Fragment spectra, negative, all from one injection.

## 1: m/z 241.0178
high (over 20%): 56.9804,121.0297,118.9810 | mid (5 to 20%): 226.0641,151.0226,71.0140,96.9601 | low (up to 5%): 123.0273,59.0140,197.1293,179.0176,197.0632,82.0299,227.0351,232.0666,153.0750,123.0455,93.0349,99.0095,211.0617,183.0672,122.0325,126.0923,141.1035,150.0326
Ion formula probably C10H9O5S-. Confidence 0.81. CE 27.5.
Peak assignments: 151.0226 C8H7OS- loss of C2H2O4; 123.0273 C7H7S-; 121.0297 C7H5O2-; 118.9810 C3H3O3S-; 96.9601 HO4S-; 71.0140 C3H3O2-; 59.0140 C2H3O2-; 56.9804 C2HS-

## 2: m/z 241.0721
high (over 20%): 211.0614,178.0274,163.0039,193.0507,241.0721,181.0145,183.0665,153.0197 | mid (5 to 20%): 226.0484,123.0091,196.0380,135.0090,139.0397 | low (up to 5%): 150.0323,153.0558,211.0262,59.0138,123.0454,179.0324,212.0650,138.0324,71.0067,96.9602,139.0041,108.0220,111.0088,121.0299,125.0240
Likely formula C11H14O6 ([M-H]-, ion C11H13O6-). Confidence 1.00. CE 27.5.
Possible structures for C11H14O6 [M-H]- (probability): 2,3-dihydroxy-1-(4-hydroxy-3,5-dimethoxyphenyl)propan-1-one, COc1cc(C(=O)C(O)CO)cc(OC)c1O 0.41; none of these 0.59
Peak assignments: 241.0721 C11H13O6- (precursor); 226.0484 C10H10O6-•; 211.0614 C10H11O5- loss of CH2O; 211.0262 C9H7O6- loss of C2H6; 193.0507 C10H9O4- loss of CH4O2; 183.0665 C9H11O4- loss of C2H2O2; 181.0145 C8H5O5- loss of C3H8O; 178.0274 C9H6O4-•; 153.0558 C8H9O3- loss of C3H4O3; 153.0197 C7H5O4- loss of C4H8O2; 139.0397 C7H7O3-

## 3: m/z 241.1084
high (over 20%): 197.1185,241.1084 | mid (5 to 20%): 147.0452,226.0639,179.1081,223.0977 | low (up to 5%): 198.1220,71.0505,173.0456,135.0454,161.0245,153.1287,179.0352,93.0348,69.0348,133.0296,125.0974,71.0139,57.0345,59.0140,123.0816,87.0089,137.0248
Likely formula C12H18O5 ([M-H]-, ion C12H17O5-). Confidence 0.97. CE 27.5.
Peak assignments: 241.1084 C12H17O5- (precursor); 223.0977 C12H15O4- loss of H2O; 197.1185 C11H17O3- loss of CO2; 179.1081 C11H15O2- loss of CH2O3; 173.0456 C7H9O5- loss of C5H8; 147.0452 C9H7O2- loss of C3H10O3; 71.0505 C4H7O-

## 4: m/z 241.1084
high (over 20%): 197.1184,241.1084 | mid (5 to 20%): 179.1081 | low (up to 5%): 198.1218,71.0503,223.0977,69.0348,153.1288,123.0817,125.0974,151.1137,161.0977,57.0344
Likely formula C12H18O5 ([M-H]-, ion C12H17O5-). Confidence 1.00. CE 27.5.
Peak assignments: 241.1084 C12H17O5- (precursor); 197.1184 C11H17O3- loss of CO2; 179.1081 C11H15O2- loss of CH2O3

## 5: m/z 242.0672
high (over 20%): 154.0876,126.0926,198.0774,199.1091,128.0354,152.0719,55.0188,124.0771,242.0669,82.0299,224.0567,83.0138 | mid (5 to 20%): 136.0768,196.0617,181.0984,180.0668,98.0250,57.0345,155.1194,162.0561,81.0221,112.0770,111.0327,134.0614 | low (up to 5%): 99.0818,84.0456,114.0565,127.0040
Ion formula C10H12NO6-; adduct and structure open. Confidence 1.00. CE 27.5.
Peak assignments: 242.0669 C10H12NO6- (precursor); 224.0567 C10H10NO5- loss of H2O; 198.0774 C9H12NO4- loss of CO2; 196.0617 C9H10NO4- loss of CH2O2; 180.0668 C9H10NO3- loss of CH2O3; 162.0561 C9H8NO2- loss of CH4O4; 154.0876 C8H12NO2- loss of C2O4; 152.0719 C8H10NO2- loss of C2H2O4; 136.0768 C8H10NO-; 134.0614 C8H8NO-; 128.0354 C5H6NO3-; 126.0926 C7H12NO-; 124.0771 C7H10NO-; 114.0565 C5H8NO2-; 112.0770 C6H10NO-; 98.0250 C4H4NO2-; 84.0456 C4H6NO-; 83.0138 C4H3O2-; 82.0299 C4H4NO-; 57.0345 C3H5O-; 55.0188 C3H3O-

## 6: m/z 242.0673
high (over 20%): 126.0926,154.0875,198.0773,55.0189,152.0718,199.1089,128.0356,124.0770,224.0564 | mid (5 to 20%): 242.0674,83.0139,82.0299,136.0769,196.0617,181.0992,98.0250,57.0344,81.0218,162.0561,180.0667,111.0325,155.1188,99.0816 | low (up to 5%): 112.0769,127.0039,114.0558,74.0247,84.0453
Ion formula C10H12NO6-; adduct and structure open. Likely class: Carboxylic acids and derivatives. Confidence 1.00. CE 27.5.
Peak assignments: 242.0674 C10H12NO6- (precursor); 224.0564 C10H10NO5- loss of H2O; 198.0773 C9H12NO4- loss of CO2; 196.0617 C9H10NO4- loss of CH2O2; 180.0667 C9H10NO3- loss of CH2O3; 162.0561 C9H8NO2- loss of CH4O4; 154.0875 C8H12NO2- loss of C2O4; 152.0718 C8H10NO2- loss of C2H2O4; 136.0769 C8H10NO-; 128.0356 C5H6NO3-; 127.0039 C5H3O4-; 126.0926 C7H12NO-; 124.0770 C7H10NO-; 112.0769 C6H10NO-; 98.0250 C4H4NO2-; 83.0139 C4H3O2-; 82.0299 C4H4NO-; 57.0344 C3H5O-; 55.0189 C3H3O-

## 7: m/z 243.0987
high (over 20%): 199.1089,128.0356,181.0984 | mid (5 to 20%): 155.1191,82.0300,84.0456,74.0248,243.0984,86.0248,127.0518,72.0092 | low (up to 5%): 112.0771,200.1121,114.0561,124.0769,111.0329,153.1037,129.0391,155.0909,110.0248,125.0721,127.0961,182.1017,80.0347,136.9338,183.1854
Likely formula C10H16N2O5 ([M-H]-, ion C10H15N2O5-). Confidence 1.00. CE 27.5.
Possible structures for C10H16N2O5 [M-H]- (probability): C=C(C)C(NC(=O)CCC(N)C(=O)O)C(=O)O (in silico) 0.15; none of these 0.85
Peak assignments: 243.0984 C10H15N2O5- (precursor); 199.1089 C9H15N2O3- loss of CO2; 181.0984 C9H13N2O2- loss of CH2O3; 155.1191 C8H15N2O- loss of C2O4; 128.0356 C5H6NO3-; 127.0518 C5H7N2O2-; 114.0561 C5H8NO2-; 112.0771 C6H10NO-; 86.0248 C3H4NO2-; 84.0456 C4H6NO-; 82.0300 C4H4NO-; 74.0248 C2H4NO2-; 72.0092 C2H2NO2-

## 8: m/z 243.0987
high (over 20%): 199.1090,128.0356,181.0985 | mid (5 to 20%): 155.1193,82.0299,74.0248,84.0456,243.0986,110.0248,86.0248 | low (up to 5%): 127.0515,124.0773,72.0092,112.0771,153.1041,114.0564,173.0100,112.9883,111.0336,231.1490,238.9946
Likely formula C10H16N2O5 ([M-H]-, ion C10H15N2O5-). Confidence 1.00. CE 27.5.
Possible structures for C10H16N2O5 [M-H]- (probability): C=C(C)C(NC(=O)CCC(N)C(=O)O)C(=O)O (in silico) 0.15; none of these 0.85
Peak assignments: 243.0986 C10H15N2O5- (precursor); 199.1090 C9H15N2O3- loss of CO2; 181.0985 C9H13N2O2- loss of CH2O3; 155.1193 C8H15N2O- loss of C2O4; 128.0356 C5H6NO3-; 127.0515 C5H7N2O2-; 124.0773 C7H10NO-; 110.0248 C5H4NO2-; 86.0248 C3H4NO2-; 84.0456 C4H6NO-; 82.0299 C4H4NO-; 74.0248 C2H4NO2-

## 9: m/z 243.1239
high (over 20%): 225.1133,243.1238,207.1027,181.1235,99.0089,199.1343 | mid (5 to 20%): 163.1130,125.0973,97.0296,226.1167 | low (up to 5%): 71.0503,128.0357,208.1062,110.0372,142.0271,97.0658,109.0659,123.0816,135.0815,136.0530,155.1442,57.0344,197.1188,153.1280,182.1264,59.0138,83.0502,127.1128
[M-H]-, C12H20O5, O=C(O)CCCCCCCC(=O)CCC(=O)O, 4-Oxododecanedioic acid [level 2]. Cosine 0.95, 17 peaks. CE 27.5.
Peak assignments: 243.1238 C12H19O5- (precursor); 225.1133 C12H17O4- loss of H2O; 207.1027 C12H15O3- loss of 2 H2O; 199.1343 C11H19O3- loss of CO2; 197.1188 C11H17O3- loss of CH2O2; 181.1235 C11H17O2- loss of CH2O3; 163.1130 C11H15O- loss of CH4O4; 155.1442 C10H19O- loss of C2O4; 135.0815 C9H11O-; 125.0973 C8H13O-; 123.0816 C8H11O-; 109.0659 C7H9O-; 99.0089 C4H3O3- (*C(=O)CCC(=O)O); 97.0658 C6H9O-; 97.0296 C5H5O2-; 71.0503 C4H7O-; 59.0138 C2H3O2- acetate or sugar cross-ring ion; 57.0344 C3H5O-

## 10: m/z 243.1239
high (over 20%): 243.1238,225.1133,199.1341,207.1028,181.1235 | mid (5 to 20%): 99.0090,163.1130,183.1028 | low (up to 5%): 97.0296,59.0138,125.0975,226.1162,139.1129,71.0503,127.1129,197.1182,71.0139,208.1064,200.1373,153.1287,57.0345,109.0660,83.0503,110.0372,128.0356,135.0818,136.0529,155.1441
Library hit: 4-Oxododecanedioic acid; C12H20O5; [M-H]-; O=C(O)CCCCCCCC(=O)CCC(=O)O. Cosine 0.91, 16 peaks. CE 27.5.
Peak assignments: 243.1238 C12H19O5- (precursor); 225.1133 C12H17O4- loss of H2O; 207.1028 C12H15O3- loss of 2 H2O; 199.1341 C11H19O3- loss of CO2; 197.1182 C11H17O3- loss of CH2O2; 181.1235 C11H17O2- loss of CH2O3; 163.1130 C11H15O- loss of CH4O4; 155.1441 C10H19O- loss of C2O4; 135.0818 C9H11O-; 125.0975 C8H13O-; 109.0660 C7H9O-; 99.0090 C4H3O3- (*C(=O)CCC(=O)O); 97.0296 C5H5O2-; 71.0503 C4H7O-; 59.0138 C2H3O2- acetate or sugar cross-ring ion; 57.0345 C3H5O-

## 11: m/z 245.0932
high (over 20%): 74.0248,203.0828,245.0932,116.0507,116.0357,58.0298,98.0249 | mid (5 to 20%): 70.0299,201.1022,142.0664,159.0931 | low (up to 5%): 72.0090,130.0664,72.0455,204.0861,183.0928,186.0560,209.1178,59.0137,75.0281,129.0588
N-Acetyltryptophan, C13H14N2O3, [M-H]-, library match (level 2). SMILES C(c1c[nH]c2ccccc12)C(NC(C)=O)C(=O)O. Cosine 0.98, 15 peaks. CE 27.5.
Peak assignments: 245.0932 C13H13N2O3- (precursor); 203.0828 C11H11N2O2- loss of C2H2O; 186.0560 C11H8NO2- (*C(Cc1c[nH]c2ccccc12)C(=O)O); 183.0928 C12H11N2- loss of CH2O3; 159.0931 C10H11N2- loss of C3H2O3; 142.0664 C10H8N-; 130.0664 C9H8N- (*Cc1c[nH]c2ccccc12); 116.0507 C8H6N- (*c1c[nH]c2ccccc12); 116.0357 C4H6NO3- (*C(NC(C)=O)C(=O)O); 98.0249 C4H4NO2-; 74.0248 C2H4NO2- glycinate; 72.0455 C3H6NO-; 72.0090 C2H2NO2-; 70.0299 C3H4NO-; 58.0298 C2H4NO-

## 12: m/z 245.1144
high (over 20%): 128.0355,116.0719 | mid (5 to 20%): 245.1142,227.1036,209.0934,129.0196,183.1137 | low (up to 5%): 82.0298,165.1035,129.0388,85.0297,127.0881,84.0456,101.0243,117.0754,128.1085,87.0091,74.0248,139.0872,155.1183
Ion formula C10H17N2O5-; adduct and structure open. Confidence 1.00. CE 27.5.
Peak assignments: 245.1142 C10H17N2O5- (precursor); 227.1036 C10H15N2O4- loss of H2O; 209.0934 C10H13N2O3- loss of 2 H2O; 183.1137 C9H15N2O2- loss of CH2O3; 129.0196 C5H5O4-; 128.0355 C5H6NO3-; 116.0719 C5H10NO2-

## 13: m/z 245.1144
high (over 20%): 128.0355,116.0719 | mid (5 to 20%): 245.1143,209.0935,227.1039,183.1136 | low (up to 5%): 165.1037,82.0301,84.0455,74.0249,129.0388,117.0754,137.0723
Ion formula C10H17N2O5-; adduct and structure open. Confidence 1.00. CE 27.5.
Peak assignments: 245.1143 C10H17N2O5- (precursor); 227.1039 C10H15N2O4- loss of H2O; 209.0935 C10H13N2O3- loss of 2 H2O; 183.1136 C9H15N2O2- loss of CH2O3; 128.0355 C5H6NO3-; 116.0719 C5H10NO2-

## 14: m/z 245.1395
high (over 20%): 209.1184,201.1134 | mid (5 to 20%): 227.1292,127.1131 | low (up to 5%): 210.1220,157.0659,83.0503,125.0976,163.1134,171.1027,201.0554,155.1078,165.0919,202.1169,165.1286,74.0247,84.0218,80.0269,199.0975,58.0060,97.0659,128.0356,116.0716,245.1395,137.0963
Likely formula C12H22O5 ([M-H]-, ion C12H21O5-). Confidence 1.00. CE 27.5.
Peak assignments: 245.1395 C12H21O5- (precursor); 227.1292 C12H19O4- loss of H2O; 209.1184 C12H17O3- loss of 2 H2O; 201.1134 C10H17O4- loss of C2H4O; 157.0659 C11H9O- loss of CH12O4; 127.1131 C8H15O-; 125.0976 C8H13O-; 83.0503 C5H7O-

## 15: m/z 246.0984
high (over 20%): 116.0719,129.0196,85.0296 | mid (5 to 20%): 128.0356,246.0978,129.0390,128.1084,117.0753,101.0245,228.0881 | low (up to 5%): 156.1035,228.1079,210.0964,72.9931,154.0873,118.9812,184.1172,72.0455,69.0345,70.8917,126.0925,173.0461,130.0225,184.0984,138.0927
Ion formula C10H16NO6-; adduct and structure open. Confidence 1.00. CE 27.5.
Peak assignments: 246.0978 C10H16NO6- (precursor); 228.0881 C10H14NO5- loss of H2O; 156.1035 C8H14NO2- loss of C2H2O4; 129.0196 C5H5O4-; 128.1084 C7H14NO-; 128.0356 C5H6NO3-; 116.0719 C5H10NO2-; 101.0245 C4H5O3-; 85.0296 C4H5O2-

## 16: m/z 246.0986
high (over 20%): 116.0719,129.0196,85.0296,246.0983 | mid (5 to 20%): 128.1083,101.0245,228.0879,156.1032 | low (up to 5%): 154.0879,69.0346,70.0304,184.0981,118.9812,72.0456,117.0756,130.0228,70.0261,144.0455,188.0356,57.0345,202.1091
Ion formula C10H16NO6-; adduct and structure open. Confidence 1.00. CE 27.5.
Peak assignments: 246.0983 C10H16NO6- (precursor); 228.0879 C10H14NO5- loss of H2O; 156.1032 C8H14NO2- loss of C2H2O4; 129.0196 C5H5O4-; 128.1083 C7H14NO-; 116.0719 C5H10NO2-; 101.0245 C4H5O3-; 85.0296 C4H5O2-

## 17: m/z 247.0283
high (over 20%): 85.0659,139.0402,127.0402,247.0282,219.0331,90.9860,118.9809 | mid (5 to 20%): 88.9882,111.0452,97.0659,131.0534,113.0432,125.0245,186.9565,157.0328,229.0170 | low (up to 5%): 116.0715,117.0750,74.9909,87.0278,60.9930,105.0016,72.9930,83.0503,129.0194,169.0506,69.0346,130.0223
Ion formula probably C9H11O6S-. Confidence 0.59. CE 27.5.
Peak assignments: 247.0282 C9H11O6S- (precursor); 219.0331 C8H11O5S- loss of CO; 157.0328 C7H9O2S- loss of C2H2O4; 139.0402 C7H7O3-; 131.0534 C6H11OS-; 127.0402 C6H7O3-; 125.0245 C6H5O3-; 118.9809 C3H3O3S-; 113.0432 C6H9S-; 111.0452 C6H7O2-; 97.0659 C6H9O-; 90.9860 C2H3O2S-; 88.9882 C2HO4-; 85.0659 C5H9O-

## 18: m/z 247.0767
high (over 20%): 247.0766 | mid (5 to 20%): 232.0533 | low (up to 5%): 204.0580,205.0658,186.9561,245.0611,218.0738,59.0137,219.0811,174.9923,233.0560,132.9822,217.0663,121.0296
Likely formula C17H12O2 ([M-H]-, ion C17H11O2-). Confidence 1.00. CE 27.5.
Possible structures for C17H12O2 [M-H]- (probability): 1-Methylpyrene-2,7-diol, Cc1c(O)cc2ccc3cc(O)cc4ccc1c2c34 0.16; Cc1oc2c(cc(O)c3ccccc32)c2cccc1-2 0.07; Cc1cc2cc(O)cc3ccc4cc(O)cc1c4c32 (in silico) 0.06; Cc1cc2c3cc(O)ccc3c3ccccc3c2o1 (in silico) 0.03; none of these 0.68
Peak assignments: 247.0766 C17H11O2- (precursor); 219.0811 C16H11O- loss of CO; 218.0738 C16H10O-•; 217.0663 C16H9O- loss of CH2O; 205.0658 C15H9O- loss of C2H2O; 204.0580 C15H8O-•; 121.0296 C7H5O2-; 59.0137 C2H3O2-

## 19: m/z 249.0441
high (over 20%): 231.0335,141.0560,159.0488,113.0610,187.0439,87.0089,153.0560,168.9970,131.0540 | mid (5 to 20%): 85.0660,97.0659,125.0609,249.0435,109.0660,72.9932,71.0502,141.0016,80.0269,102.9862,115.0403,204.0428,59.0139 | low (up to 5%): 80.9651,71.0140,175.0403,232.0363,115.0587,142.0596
Likely formula C9H14O6S ([M-H]-, ion C9H13O6S-). Confidence 0.98. CE 27.5.
Peak assignments: 249.0435 C9H13O6S- (precursor); 231.0335 C9H11O5S- loss of H2O; 187.0439 C8H11O3S- loss of CH2O3; 168.9970 C7H5O3S- loss of C2H8O3; 159.0488 C7H11O2S- loss of C2H2O4; 153.0560 C8H9O3- loss of CH4O3S; 141.0560 C7H9O3-; 141.0016 C6H5O2S-; 131.0540 C6H11OS-; 125.0609 C7H9O2-; 115.0403 C5H7O3-; 113.0610 C6H9O2-; 109.0660 C7H9O-; 102.9862 C3H3O2S-; 97.0659 C6H9O-; 87.0089 C3H3O3-; 85.0660 C5H9O-; 80.9651 HO3S-; 72.9932 C2HO3-; 71.0502 C4H7O-; 71.0140 C3H3O2-; 59.0139 C2H3O2-

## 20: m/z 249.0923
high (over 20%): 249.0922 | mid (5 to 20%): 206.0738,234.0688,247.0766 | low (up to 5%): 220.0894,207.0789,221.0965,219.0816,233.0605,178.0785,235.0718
Likely formula C17H14O2 ([M-H]-, ion C17H13O2-). Confidence 1.00. CE 27.5.
Possible structures for C17H14O2 [M-H]- (probability): Dehydroeffusol, C=Cc1cc(O)cc2ccc3c(C)c(O)ccc3c12 0.16; Cc1cc(-c2ccc3cc(O)ccc3c2)ccc1O (in silico) 0.09; 5-(4-hydroxy-3,5-dimethylphenyl)inden-1-one, Cc1cc(-c2ccc3c(c2)C=CC3=O)cc(C)c1O 0.08; 7-(4-hydroxyphenyl)-4-methylnaphthalen-2-ol, Cc1cc(O)cc2cc(-c3ccc(O)cc3)ccc12 0.04; 6-(4-hydroxy-3-methylphenyl)naphthalen-1-ol, Cc1cc(-c2ccc3c(O)cccc3c2)ccc1O 0.03; none of these 0.60
Peak assignments: 249.0922 C17H13O2- (precursor); 234.0688 C16H10O2-•; 219.0816 C16H11O- loss of CH2O; 206.0738 C15H10O-•

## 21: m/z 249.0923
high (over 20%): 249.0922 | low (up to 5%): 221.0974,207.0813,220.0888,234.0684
Likely formula C17H14O2 ([M-H]-, ion C17H13O2-). Confidence 0.95. CE 27.5.
Peak assignments: 249.0922 C17H13O2- (precursor); 234.0684 C16H10O2-•; 221.0974 C16H13O- loss of CO; 207.0813 C15H11O- loss of C2H2O

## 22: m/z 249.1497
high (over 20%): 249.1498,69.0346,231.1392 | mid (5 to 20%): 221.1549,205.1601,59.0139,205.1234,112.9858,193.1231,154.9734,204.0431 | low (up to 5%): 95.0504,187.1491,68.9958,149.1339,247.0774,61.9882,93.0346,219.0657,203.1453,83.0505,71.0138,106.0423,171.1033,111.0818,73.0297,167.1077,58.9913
Ion formula C15H21O3-; adduct and structure open. Confidence 1.00. CE 27.5.
Peak assignments: 249.1498 C15H21O3- (precursor); 231.1392 C15H19O2- loss of H2O; 221.1549 C14H21O2- loss of CO; 205.1601 C14H21O- loss of CO2; 205.1234 C13H17O2- loss of C2H4O; 203.1453 C14H19O- loss of CH2O2; 193.1231 C12H17O2- loss of C3H4O; 187.1491 C14H19- loss of CH2O3; 171.1033 C9H15O3- loss of C6H6; 167.1077 C10H15O2- loss of C5H6O; 149.1339 C11H17-; 111.0818 C7H11O-; 95.0504 C6H7O-; 93.0346 C6H5O-; 83.0505 C5H7O-; 73.0297 C3H5O2-; 71.0138 C3H3O2-; 69.0346 C4H5O-; 59.0139 C2H3O2-

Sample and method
Species named by the depositors: Juncus setchuensis
Acquired on: Q Exactive
Data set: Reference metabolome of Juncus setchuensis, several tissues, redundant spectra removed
